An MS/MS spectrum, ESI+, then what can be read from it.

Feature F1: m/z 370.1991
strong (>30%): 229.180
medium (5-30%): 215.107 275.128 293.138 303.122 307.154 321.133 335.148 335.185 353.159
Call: Lipid: LPE 10:0 (C15H32NO7P, [M+H]+). Eluted at 7.4 min.
Peak formulas, by exact mass: 229.180 C13H25O3+

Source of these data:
Source given for the study: environmental samples
Mass spectrometer: Q Exactive
Preparation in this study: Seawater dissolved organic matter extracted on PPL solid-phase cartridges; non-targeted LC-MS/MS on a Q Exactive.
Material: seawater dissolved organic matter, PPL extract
Extract: PPL solid-phase extraction
Setting: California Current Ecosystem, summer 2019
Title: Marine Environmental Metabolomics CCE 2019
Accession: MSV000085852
